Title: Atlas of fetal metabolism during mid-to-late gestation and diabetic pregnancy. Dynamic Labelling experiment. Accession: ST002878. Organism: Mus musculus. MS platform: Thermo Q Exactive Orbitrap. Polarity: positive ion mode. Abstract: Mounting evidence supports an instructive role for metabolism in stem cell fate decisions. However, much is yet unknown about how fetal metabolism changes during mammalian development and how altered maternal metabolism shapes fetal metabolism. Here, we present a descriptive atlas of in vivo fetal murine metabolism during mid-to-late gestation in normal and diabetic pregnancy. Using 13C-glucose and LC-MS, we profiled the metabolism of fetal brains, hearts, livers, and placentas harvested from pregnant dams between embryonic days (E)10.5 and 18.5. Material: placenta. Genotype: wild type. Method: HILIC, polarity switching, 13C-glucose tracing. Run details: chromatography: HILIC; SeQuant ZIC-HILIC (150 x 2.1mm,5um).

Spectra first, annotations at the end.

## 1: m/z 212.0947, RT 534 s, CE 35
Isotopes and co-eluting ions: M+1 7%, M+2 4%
58.0659[1] "C3H8N+";
72.0814[4] "C4H10N+";
90.0918[12] "C4H12NO+";
123.0112[8] "C3H7O3S+ loss of C4H11NO";
168.0689[5] "C5H14NO3S+ loss of C2H4O";
212.0950[100] "C7H18NO4S+ (precursor)"
## 2: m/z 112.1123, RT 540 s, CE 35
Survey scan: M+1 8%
67.0549[7] "C5H7+ loss of C2H7N";
93.0703[2];
95.0610[2];
95.0860[64] "C7H11+ loss of NH3";
112.1124[100] "C7H14N+ (precursor)"
## 3: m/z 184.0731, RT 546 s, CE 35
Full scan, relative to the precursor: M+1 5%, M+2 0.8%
60.0815[10] "C3H10N+";
71.0736[2];
86.0969[62] "C5H12N+ loss of H3PO4";
98.9846[3] "H4O4P+ loss of C5H11N";
104.1072[2];
124.9999[42] "C2H6O4P+ loss of C3H9N";
166.0266[2];
184.0733[100] "C5H15NO4P+ (precursor)"
## 4: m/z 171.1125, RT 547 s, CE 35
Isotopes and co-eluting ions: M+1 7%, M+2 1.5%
72.0450[12] "C3H6NO+ loss of C5H9NO";
83.0859[3] "C6H11+ loss of C2H4N2O2";
89.0714[17] "C3H9N2O+ loss of C5H6O";
108.0811[3] "C7H10N+ loss of CH5NO2";
114.0915[4] "C6H12NO+ loss of C2H3NO";
125.1074[55] "C7H13N2+ loss of CH2O2";
126.0912[5] "C7H12NO+ loss of CH3NO";
142.0863[4] "C7H12NO2+ loss of CH3N";
153.1022[3] "C8H13N2O+ loss of H2O";
154.0861[4] "C8H12NO2+ loss of NH3";
171.1127[100] "C8H15N2O2+ (precursor)"
## 5: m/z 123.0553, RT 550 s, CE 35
80.0499[10] "C5H6N+ loss of HNCO";
80.8900[2];
81.0705[5];
96.0450[3] "C5H6NO+ loss of HCN";
123.0555[100] "C6H7N2O+ (precursor)"
## 6: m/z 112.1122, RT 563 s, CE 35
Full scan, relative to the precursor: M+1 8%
67.0549[6] "C5H7+ loss of C2H7N";
93.0703[2];
95.0610[3];
95.0860[62] "C7H11+ loss of NH3";
112.1123[100] "C7H14N+ (precursor)"
## 7: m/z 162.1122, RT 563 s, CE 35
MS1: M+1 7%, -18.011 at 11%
51.9928[2];
56.0619[2];
60.0816[15] "C3H10N+";
84.0447[3] "C4H6NO+ loss of C3H10O2";
85.0290[3] "C4H5O2+ loss of C3H11NO";
102.0917[4] "C5H12NO+ loss of C2H4O2";
103.0392[22] "C4H7O3+ loss of C3H9N";
162.1125[100] "C7H16NO3+ (precursor)"
## 8: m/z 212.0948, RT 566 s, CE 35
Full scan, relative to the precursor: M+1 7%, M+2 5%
58.0659[1] "C3H8N+";
72.0814[4] "C4H10N+";
88.0761[1];
90.0918[13] "C4H12NO+";
123.0112[9] "C3H7O3S+ loss of C4H11NO";
168.0690[5] "C5H14NO3S+ loss of C2H4O";
212.0950[100] "C7H18NO4S+ (precursor)"
## 9: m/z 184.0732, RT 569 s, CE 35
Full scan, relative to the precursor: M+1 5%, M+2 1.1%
60.0815[9] "C3H10N+";
71.0737[2];
86.0970[59] "C5H12N+ loss of H3PO4";
98.9846[2];
104.1073[2] "C5H14NO+ loss of HPO3";
125.0000[40] "C2H6O4P+ loss of C3H9N";
166.0260[3];
184.0734[100] "C5H15NO4P+ (precursor)"
## 10: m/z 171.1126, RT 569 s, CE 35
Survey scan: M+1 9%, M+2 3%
67.0301[1];
72.0451[11] "C3H6NO+ loss of C5H9NO";
83.0860[4] "C6H11+ loss of C2H4N2O2";
89.0715[14] "C3H9N2O+ loss of C5H6O";
108.0807[2];
114.0917[4] "C6H12NO+ loss of C2H3NO";
125.1075[53] "C7H13N2+ loss of CH2O2";
126.0917[6] "C7H12NO+ loss of CH3NO";
142.0862[4] "C7H12NO2+ loss of CH3N";
153.1017[2] "C8H13N2O+ loss of H2O";
154.0864[6] "C8H12NO2+ loss of NH3";
171.1128[100] "C8H15N2O2+ (precursor)"
## 11: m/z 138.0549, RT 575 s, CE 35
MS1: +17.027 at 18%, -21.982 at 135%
96.0450[47] "C5H6NO+ loss of C2H2O";
117.0323[21];
118.9925[23];
138.0551[100] "C7H8NO2+ (precursor)"
## 12: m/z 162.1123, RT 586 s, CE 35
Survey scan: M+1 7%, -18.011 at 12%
60.0816[13] "C3H10N+";
85.0289[6] "C4H5O2+ loss of C3H11NO";
102.0915[3] "C5H12NO+ loss of C2H4O2";
103.0394[21] "C4H7O3+ loss of C3H9N";
115.1214[2];
144.0656[4];
162.1125[100] "C7H16NO3+ (precursor)"
## 13: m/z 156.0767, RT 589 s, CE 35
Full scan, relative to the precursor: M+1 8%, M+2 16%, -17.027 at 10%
75.0901[2];
83.0612[6] "C4H7N2+ (*Cc1c[nH]cn1)";
95.0609[11] "C5H7N2+ loss of CH3NO2";
110.0716[100] "C5H8N3+ histidine immonium";
156.0768[20] "C6H10N3O2+ (precursor)"
## 14: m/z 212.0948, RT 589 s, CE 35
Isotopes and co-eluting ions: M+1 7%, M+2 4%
58.0659[1] "C3H8N+";
72.0814[4] "C4H10N+";
88.0757[1] "C4H10NO+";
90.0918[12] "C4H12NO+";
123.0112[9] "C3H7O3S+ loss of C4H11NO";
168.0689[5] "C5H14NO3S+ loss of C2H4O";
212.0951[100] "C7H18NO4S+ (precursor)"
## 15: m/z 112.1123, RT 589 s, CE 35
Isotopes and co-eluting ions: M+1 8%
67.0550[8] "C5H7+ loss of C2H7N";
93.0703[2];
95.0609[5];
95.0860[65] "C7H11+ loss of NH3";
112.1124[100] "C7H14N+ (precursor)"
## 16: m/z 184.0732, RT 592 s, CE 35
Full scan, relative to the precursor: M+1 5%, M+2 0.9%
60.0815[11] "C3H10N+";
71.0735[2];
86.0970[71] "C5H12N+ loss of H3PO4";
98.9846[3] "H4O4P+ loss of C5H11N";
124.9999[41] "C2H6O4P+ loss of C3H9N";
166.0262[4];
184.0733[100] "C5H15NO4P+ (precursor)"
## 17: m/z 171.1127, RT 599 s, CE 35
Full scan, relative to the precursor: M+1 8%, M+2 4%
72.0450[10] "C3H6NO+ loss of C5H9NO";
83.0860[4] "C6H11+ loss of C2H4N2O2";
89.0715[14] "C3H9N2O+ loss of C5H6O";
108.0810[2] "C7H10N+ loss of CH5NO2";
109.0655[1];
114.0917[7] "C6H12NO+ loss of C2H3NO";
125.1075[48] "C7H13N2+ loss of CH2O2";
126.0913[7] "C7H12NO+ loss of CH3NO";
142.0863[6] "C7H12NO2+ loss of CH3N";
153.1023[3] "C8H13N2O+ loss of H2O";
154.0864[6] "C8H12NO2+ loss of NH3";
171.1128[100] "C8H15N2O2+ (precursor)"
## 18: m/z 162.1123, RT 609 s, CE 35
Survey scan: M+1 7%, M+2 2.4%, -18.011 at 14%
60.0816[12] "C3H10N+";
85.0288[6] "C4H5O2+ loss of C3H11NO";
102.0917[3] "C5H12NO+ loss of C2H4O2";
103.0393[22] "C4H7O3+ loss of C3H9N";
114.9211[2];
116.0705[2] "C5H10NO2+ loss of C2H6O";
162.1124[100] "C7H16NO3+ (precursor)"
## 19: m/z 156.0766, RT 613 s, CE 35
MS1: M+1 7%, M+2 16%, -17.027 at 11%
82.0294[5] "C4H4NO+ loss of C2H6N2O";
83.0611[4];
95.0608[15] "C5H7N2+ loss of CH3NO2";
110.0716[100] "C5H8N3+ histidine immonium";
156.0765[16] "C6H10N3O2+ (precursor)"
## 20: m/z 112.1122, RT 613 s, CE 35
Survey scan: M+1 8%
67.0549[7] "C5H7+ loss of C2H7N";
93.0704[2];
95.0609[16];
95.0860[64] "C7H11+ loss of NH3";
112.1123[100] "C7H14N+ (precursor)"

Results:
1 (212.0947): Ion formula C7H18NO4S+; adduct and structure open.
2 (112.1123): Ion formula C7H14N+; adduct and structure open.
3 (184.0731): Ion formula C5H15NO4P+; adduct and structure open.
4 (171.1125): Ion formula C8H15N2O2+; adduct and structure open.
5 (123.0553): C6H7N2O+; most likely C6H6N2O as [M+H]+. No structure assigned.
Candidates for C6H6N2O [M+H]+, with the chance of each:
- Nicotinamide, NC(=O)c1cccnc1 (30%)
- Isonicotinamide, NC(=O)c1ccncc1 (30%)
- something else (40%)
6 (112.1122): Ion formula C7H14N+; adduct and structure open.
7 (162.1122): Ion formula C7H16NO3+; adduct and structure open.
8 (212.0948): Ion formula C7H18NO4S+; adduct and structure open. Class: Organic sulfonic acids and derivatives.
9 (184.0732): Ion formula C5H15NO4P+; adduct and structure open.
10 (171.1126): Ion formula C8H15N2O2+; adduct and structure open.
11 (138.0549): Ion formula C7H8NO2+; adduct and structure open.
12 (162.1123): Ion formula C7H16NO3+; adduct and structure open.
13 (156.0767): histidine, NC(Cc1c[nH]cn1)C(=O)O; C6H9N3O2, [M+H]+. No standard was run.
Candidates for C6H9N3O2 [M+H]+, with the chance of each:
- histidine, NC(Cc1c[nH]cn1)C(=O)O (95%)
- something else (5%)
14 (212.0948): Ion formula C7H18NO4S+; adduct and structure open.
15 (112.1123): Ion formula C7H14N+; adduct and structure open.
16 (184.0732): Ion formula C5H15NO4P+; adduct and structure open.
17 (171.1127): Ion formula C8H15N2O2+; adduct and structure open.
18 (162.1123): Ion formula C7H16NO3+; adduct and structure open.
19 (156.0766): histidine, NC(Cc1c[nH]cn1)C(=O)O; C6H9N3O2, [M+H]+. No standard was run. Class: Carboxylic acids and derivatives.
Candidates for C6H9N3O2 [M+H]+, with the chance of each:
- histidine, NC(Cc1c[nH]cn1)C(=O)O (95%)
- something else (5%)
20 (112.1122): Ion formula C7H14N+; adduct and structure open.
